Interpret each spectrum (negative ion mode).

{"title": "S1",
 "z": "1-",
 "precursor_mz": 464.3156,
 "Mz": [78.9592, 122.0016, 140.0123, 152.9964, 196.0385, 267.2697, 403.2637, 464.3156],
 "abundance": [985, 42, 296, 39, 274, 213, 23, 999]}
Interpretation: Composition C23H47NO6P-; not identified further. Observed at 10.6 min. Energy setting: 40.
Peak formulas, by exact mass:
  m/z 78.9592 O3P-
  m/z 122.0016 C2H5NO3P-
  m/z 140.0123 C2H7NO4P-
  m/z 152.9964 C3H6O5P-
  m/z 196.0385 C5H11NO5P-
  m/z 267.2697 C18H35O-
  m/z 464.3156 precursor

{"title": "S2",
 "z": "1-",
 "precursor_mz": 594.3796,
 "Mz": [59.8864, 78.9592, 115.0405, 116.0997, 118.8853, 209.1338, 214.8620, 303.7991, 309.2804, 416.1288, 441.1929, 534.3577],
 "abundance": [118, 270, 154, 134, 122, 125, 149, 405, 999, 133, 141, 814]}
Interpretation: Fragments are those of a lysophosphatidylcholine. Mass fits LPC 20:1, C28H56NO7P, as [M+HCOO]-. Double-bond position and branching are not determined. Observed at 10.6 min. Energy setting: 40.
Peak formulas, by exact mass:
  m/z 78.9592 O3P-
  m/z 115.0405 C5H7O3-
  m/z 209.1338 C16H17-
  m/z 309.2804 C20H37O2-
  m/z 534.3577 C27H53NO7P-

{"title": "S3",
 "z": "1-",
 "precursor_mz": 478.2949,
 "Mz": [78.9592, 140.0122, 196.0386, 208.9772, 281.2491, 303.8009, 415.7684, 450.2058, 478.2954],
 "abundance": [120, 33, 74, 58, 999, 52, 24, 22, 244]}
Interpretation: Lipid: LPE 18:1 (C23H46NO7P, [M-H]-). Double-bond position and branching are not determined. Observed at 10.2 min. Energy setting: 40.
Peak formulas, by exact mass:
  m/z 78.9592 O3P-
  m/z 196.0386 C5H11NO5P-
  m/z 281.2491 C18H33O2-
  m/z 478.2954 precursor

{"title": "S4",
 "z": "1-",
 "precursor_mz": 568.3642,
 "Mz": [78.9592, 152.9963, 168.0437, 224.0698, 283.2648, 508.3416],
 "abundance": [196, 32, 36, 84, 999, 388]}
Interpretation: Level 3: LPC 18:0 | C26H54NO7P | [M+HCOO]-. The spectrum gives chain length, not branching or attachment site. Observed at 10.4 min. Energy setting: 40.
Peak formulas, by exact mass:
  m/z 78.9592 O3P-
  m/z 224.0698 C7H15NO5P-
  m/z 283.2648 C18H35O2-
  m/z 508.3416 C25H51NO7P-

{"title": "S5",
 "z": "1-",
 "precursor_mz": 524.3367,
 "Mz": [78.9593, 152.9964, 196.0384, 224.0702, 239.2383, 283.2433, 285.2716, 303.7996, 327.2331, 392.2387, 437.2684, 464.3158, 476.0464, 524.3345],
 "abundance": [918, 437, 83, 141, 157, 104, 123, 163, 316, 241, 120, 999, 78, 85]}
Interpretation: Composition C25H51NO8P-; not identified further. Observed at 10.2 min. Energy setting: 40.
Peak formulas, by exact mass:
  m/z 78.9593 O3P-
  m/z 152.9964 C3H6O5P-
  m/z 196.0384 C5H11NO5P-
  m/z 224.0702 C7H15NO5P-
  m/z 239.2383 C16H31O-
  m/z 283.2433 C21H31-
  m/z 327.2331 C22H31O2-
  m/z 392.2387 C22H35NO3P-
  m/z 437.2684 C21H42O7P-
  m/z 464.3158 C23H47NO6P-
  m/z 524.3345 precursor

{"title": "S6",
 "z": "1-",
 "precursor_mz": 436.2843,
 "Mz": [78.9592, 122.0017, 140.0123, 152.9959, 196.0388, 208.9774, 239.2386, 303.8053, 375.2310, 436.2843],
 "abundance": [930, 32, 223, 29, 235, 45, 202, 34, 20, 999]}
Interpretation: Composition C21H43NO6P-; not identified further. Likely class: Glycerophospholipids. Observed at 10.2 min. Energy setting: 40.
Peak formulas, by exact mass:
  m/z 78.9592 O3P-
  m/z 140.0123 C2H7NO4P-
  m/z 196.0388 C5H11NO5P-
  m/z 239.2386 C16H31O-
  m/z 436.2843 precursor

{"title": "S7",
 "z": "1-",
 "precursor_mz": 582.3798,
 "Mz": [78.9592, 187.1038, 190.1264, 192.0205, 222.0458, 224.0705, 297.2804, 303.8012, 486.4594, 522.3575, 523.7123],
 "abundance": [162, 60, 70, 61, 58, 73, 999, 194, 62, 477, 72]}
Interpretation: Level 3: LPC 19:0 | C27H56NO7P | [M+HCOO]-. The spectrum gives chain length, not branching or attachment site. Observed at 10.8 min. Energy setting: 40.
Peak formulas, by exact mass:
  m/z 78.9592 O3P-
  m/z 224.0705 C7H15NO5P-
  m/z 297.2804 C19H37O2-
  m/z 522.3575 C26H53NO7P-

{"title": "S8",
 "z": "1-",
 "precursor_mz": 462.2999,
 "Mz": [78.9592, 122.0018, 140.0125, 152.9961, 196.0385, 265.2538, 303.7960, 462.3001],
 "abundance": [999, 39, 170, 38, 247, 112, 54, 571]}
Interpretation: Composition C23H45NO6P-; not identified further. Likely class: Glycerophospholipids. Observed at 10.3 min. Energy setting: 40.
Peak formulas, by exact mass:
  m/z 78.9592 O3P-
  m/z 140.0125 C2H7NO4P-
  m/z 196.0385 C5H11NO5P-
  m/z 265.2538 C18H33O-
  m/z 462.3001 precursor

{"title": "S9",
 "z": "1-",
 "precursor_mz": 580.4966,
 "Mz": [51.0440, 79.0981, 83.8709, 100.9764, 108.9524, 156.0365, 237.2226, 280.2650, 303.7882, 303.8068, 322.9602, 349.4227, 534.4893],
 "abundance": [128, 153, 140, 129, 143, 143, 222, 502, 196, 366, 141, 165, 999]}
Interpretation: Composition C35H66NO5-; not identified further. Observed at 11.6 min. Energy setting: 40.
Peak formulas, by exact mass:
  m/z 237.2226 C16H29O-
  m/z 280.2650 C18H34NO-
  m/z 534.4893 C34H64NO3-

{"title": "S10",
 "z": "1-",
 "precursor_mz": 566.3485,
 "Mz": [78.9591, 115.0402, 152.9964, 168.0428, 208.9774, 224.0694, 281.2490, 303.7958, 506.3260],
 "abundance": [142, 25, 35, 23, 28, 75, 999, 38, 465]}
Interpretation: Lipid: LPC 18:1 (C26H52NO7P, [M+HCOO]-). Observed at 10.1 min. Energy setting: 40.
Peak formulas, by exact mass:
  m/z 78.9591 O3P-
  m/z 224.0694 C7H15NO5P-
  m/z 281.2490 C18H33O2-
  m/z 506.3260 C25H49NO7P-

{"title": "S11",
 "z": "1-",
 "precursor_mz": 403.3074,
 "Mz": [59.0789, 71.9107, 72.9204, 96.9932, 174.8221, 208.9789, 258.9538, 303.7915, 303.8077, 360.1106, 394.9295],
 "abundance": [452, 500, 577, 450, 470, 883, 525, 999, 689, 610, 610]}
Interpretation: No confident match or formula. Observed at 10.8 min. Energy setting: 40.

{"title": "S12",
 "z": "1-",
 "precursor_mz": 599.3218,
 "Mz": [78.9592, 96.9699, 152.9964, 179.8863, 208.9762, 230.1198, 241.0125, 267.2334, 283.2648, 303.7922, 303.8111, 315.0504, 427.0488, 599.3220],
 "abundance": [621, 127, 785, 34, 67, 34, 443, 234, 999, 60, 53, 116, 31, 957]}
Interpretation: Level 3: LPI 18:0 | C27H53O12P | [M-H]-. Branching and the place of the chain on the backbone are not determined. Observed at 10.2 min. Energy setting: 40.
Peak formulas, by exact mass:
  m/z 78.9592 O3P-
  m/z 96.9699 H2O4P-
  m/z 152.9964 C3H6O5P-
  m/z 241.0125 C6H10O8P-
  m/z 267.2334 C17H31O2-
  m/z 283.2648 C18H35O2-
  m/z 599.3220 precursor

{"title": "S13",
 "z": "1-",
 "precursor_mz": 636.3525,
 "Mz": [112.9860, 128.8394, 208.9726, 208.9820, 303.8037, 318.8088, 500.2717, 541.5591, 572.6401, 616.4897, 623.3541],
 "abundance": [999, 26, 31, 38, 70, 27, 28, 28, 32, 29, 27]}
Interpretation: Composition C28H56NNaO11P-; not identified further. Another ion of the same compound would help confirm this. Observed at 10.4 min. Energy setting: 40.
Peak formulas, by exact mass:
  m/z 112.9860 C2H2NaO4-

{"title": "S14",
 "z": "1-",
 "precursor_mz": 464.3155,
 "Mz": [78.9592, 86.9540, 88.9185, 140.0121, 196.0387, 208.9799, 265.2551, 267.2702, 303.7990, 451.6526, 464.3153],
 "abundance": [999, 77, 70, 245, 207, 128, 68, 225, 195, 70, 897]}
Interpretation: Composition C23H47NO6P-; not identified further. Observed at 10.7 min. Energy setting: 40.
Peak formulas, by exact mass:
  m/z 78.9592 O3P-
  m/z 140.0121 C2H7NO4P-
  m/z 196.0387 C5H11NO5P-
  m/z 265.2551 C18H33O-
  m/z 267.2702 C18H35O-
  m/z 464.3153 precursor

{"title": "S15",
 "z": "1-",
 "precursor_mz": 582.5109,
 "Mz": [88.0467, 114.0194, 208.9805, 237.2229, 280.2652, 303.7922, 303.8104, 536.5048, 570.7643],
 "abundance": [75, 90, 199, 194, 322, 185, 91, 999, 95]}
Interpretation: Composition C35H68NO5-; not identified further. Likely class: Sphingolipids. Observed at 10.5 min. Energy setting: 40.
Peak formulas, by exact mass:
  m/z 114.0194 C4H4NO3-
  m/z 237.2229 C16H29O-
  m/z 280.2652 C18H34NO-
  m/z 536.5048 C34H66NO3-

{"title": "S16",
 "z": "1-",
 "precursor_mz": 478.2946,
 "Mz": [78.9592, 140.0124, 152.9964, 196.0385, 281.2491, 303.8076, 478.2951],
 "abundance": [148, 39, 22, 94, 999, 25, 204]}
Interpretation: Lipid: LPE 18:1 (C23H46NO7P, [M-H]-). Observed at 10.1 min. Energy setting: 40.
Peak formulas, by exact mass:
  m/z 78.9592 O3P-
  m/z 196.0385 C5H11NO5P-
  m/z 281.2491 C18H33O2-
  m/z 478.2951 precursor

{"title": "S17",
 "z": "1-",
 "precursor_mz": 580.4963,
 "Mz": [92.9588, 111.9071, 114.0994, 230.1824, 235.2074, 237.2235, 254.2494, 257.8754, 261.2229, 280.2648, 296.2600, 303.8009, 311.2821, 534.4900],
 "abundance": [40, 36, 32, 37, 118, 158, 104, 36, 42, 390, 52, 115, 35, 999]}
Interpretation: Composition C35H66NO5-; not identified further. Likely class: Fatty Acyls. Observed at 11.5 min. Energy setting: 40.
Peak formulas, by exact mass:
  m/z 235.2074 C16H27O-
  m/z 237.2235 C16H29O-
  m/z 254.2494 C16H32NO-
  m/z 261.2229 C18H29O-
  m/z 280.2648 C18H34NO-
  m/z 296.2600 C18H34NO2-
  m/z 534.4900 C34H64NO3-

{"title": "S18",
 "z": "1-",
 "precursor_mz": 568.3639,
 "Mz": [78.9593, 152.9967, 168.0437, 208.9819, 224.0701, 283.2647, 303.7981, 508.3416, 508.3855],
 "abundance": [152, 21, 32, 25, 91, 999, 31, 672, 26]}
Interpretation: lysophosphatidylcholine; LPC 18:0; C26H54NO7P; [M+HCOO]-. The spectrum gives chain length, not branching or attachment site. Observed at 10.5 min. Energy setting: 40.
Peak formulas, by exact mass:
  m/z 78.9593 O3P-
  m/z 224.0701 C7H15NO5P-
  m/z 283.2647 C18H35O2-
  m/z 508.3416 C25H51NO7P-

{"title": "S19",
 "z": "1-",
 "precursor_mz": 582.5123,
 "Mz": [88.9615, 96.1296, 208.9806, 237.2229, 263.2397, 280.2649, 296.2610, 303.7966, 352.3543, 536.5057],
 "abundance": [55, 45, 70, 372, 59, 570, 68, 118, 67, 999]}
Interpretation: Composition C35H68NO5-; not identified further. Likely class: Sphingolipids. Observed at 10.4 min. Energy setting: 40.
Peak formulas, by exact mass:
  m/z 237.2229 C16H29O-
  m/z 263.2397 C18H31O-
  m/z 280.2649 C18H34NO-
  m/z 296.2610 C18H34NO2-
  m/z 536.5057 C34H66NO3-

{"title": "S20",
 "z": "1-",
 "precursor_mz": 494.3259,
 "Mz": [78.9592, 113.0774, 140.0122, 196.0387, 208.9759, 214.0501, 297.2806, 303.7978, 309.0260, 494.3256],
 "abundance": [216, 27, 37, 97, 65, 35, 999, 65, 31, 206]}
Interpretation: Fragments are those of a lysophosphatidylethanolamine. Mass fits LPE 19:0, C24H50NO7P, as [M-H]-. Observed at 10.7 min. Energy setting: 40.
Peak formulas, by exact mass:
  m/z 78.9592 O3P-
  m/z 196.0387 C5H11NO5P-
  m/z 297.2806 C19H37O2-
  m/z 494.3256 precursor

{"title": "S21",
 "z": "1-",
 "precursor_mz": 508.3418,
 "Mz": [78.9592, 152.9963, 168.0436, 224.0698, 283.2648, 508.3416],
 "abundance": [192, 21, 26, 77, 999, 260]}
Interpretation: Composition C25H51NO7P-; not identified further. Likely class: Glycerophospholipids. Observed at 10.5 min. Energy setting: 40.
Peak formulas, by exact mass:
  m/z 78.9592 O3P-
  m/z 224.0698 C7H15NO5P-
  m/z 283.2648 C18H35O2-
  m/z 508.3416 precursor

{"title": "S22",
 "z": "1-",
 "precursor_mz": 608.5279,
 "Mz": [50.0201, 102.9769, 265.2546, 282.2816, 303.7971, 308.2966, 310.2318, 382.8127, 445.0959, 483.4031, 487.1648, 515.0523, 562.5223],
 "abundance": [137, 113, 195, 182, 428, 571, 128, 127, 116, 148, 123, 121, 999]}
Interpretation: Composition C37H70NO5-; not identified further. Observed at 11.0 min. Energy setting: 40.
Peak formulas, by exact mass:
  m/z 265.2546 C18H33O-
  m/z 282.2816 C18H36NO-
  m/z 308.2966 C20H38NO-
  m/z 310.2318 C22H30O-•
  m/z 562.5223 C36H68NO3-

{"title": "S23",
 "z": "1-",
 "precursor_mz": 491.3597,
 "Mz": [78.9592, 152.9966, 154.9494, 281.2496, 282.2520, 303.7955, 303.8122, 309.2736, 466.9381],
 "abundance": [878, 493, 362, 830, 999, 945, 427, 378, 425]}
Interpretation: No confident match or formula. Observed at 10.1 min. Energy setting: 40.

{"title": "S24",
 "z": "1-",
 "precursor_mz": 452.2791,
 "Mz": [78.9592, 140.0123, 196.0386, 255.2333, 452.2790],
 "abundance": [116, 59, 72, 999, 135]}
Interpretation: Fragments are those of a lysophosphatidylethanolamine. Mass fits LPE 16:0, C21H44NO7P, as [M-H]-. The spectrum gives chain length, not branching or attachment site. Observed at 10.0 min. Energy setting: 40.
Peak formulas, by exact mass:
  m/z 78.9592 O3P-
  m/z 140.0123 C2H7NO4P-
  m/z 196.0386 C5H11NO5P-
  m/z 255.2333 C16H31O2-
  m/z 452.2790 precursor

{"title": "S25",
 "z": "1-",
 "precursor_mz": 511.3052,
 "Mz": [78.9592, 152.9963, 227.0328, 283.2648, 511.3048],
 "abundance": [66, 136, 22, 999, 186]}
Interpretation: lysophosphatidylglycerol; LPG 18:0; C24H49O9P; [M-H]-. The spectrum gives chain length, not branching or attachment site. Observed at 10.0 min. Energy setting: 40.
Peak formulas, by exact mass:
  m/z 78.9592 O3P-
  m/z 152.9963 C3H6O5P-
  m/z 283.2648 C18H35O2-
  m/z 511.3048 precursor

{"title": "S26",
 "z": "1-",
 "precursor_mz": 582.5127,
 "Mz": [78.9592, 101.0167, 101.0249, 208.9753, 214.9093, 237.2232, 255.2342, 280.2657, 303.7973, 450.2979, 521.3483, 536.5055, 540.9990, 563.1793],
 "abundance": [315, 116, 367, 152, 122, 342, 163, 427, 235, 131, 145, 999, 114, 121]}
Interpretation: Composition C35H68NO5-; not identified further. Observed at 10.3 min. Energy setting: 40.
Peak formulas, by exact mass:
  m/z 101.0249 C4H5O3-
  m/z 237.2232 C16H29O-
  m/z 255.2342 C16H31O2-
  m/z 280.2657 C18H34NO-
  m/z 536.5055 C34H66NO3-

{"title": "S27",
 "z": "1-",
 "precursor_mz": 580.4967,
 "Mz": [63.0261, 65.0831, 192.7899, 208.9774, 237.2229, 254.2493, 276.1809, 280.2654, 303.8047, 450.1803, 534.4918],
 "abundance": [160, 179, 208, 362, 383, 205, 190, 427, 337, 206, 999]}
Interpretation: Composition C35H66NO5-; not identified further. Observed at 11.4 min. Energy setting: 40.
Peak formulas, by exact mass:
  m/z 237.2229 C16H29O-
  m/z 254.2493 C16H32NO-
  m/z 280.2654 C18H34NO-
  m/z 534.4918 C34H64NO3-

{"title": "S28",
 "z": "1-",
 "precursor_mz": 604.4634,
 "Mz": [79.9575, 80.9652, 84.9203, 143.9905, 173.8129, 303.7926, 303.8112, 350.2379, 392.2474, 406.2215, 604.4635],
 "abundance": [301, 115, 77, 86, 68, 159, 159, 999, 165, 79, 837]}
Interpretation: Ion C33H66NO6S-, likely [M-H]- of C33H67NO6S; structure open. Likely class: Fatty Acyls. Observed at 12.0 min. Energy setting: 40.
Peak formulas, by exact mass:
  m/z 80.9652 HO3S-
  m/z 350.2379 C17H36NO4S-
  m/z 392.2474 C19H38NO5S-
  m/z 604.4635 precursor

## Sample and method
Organism or sample type: Homo sapiens
Instrument: Thermo Q Exactive HF-X Orbitrap
Preparation in this study: Cells extracted with methanol:acetonitrile:water (2:2:1), dried, reconstituted in 50% methanol; UPLC BEH C18, positive and negative ESI, Q Exactive HF-X, full scan 70-1050 m/z with data-dependent MS/MS.
This injection: material: monocytes (cultured cells); method: reversed phase C18, negative mode; treatment: untreated control; chromatography: Reversed phase; ACQUITY UPLC BEH C18 (100 x 2.1mm,1.7um); sample source: Cultured cells
Dataset: Lactate activates trained immunity by fueling the tricarboxylic acid cycle and regulating histone lactylation
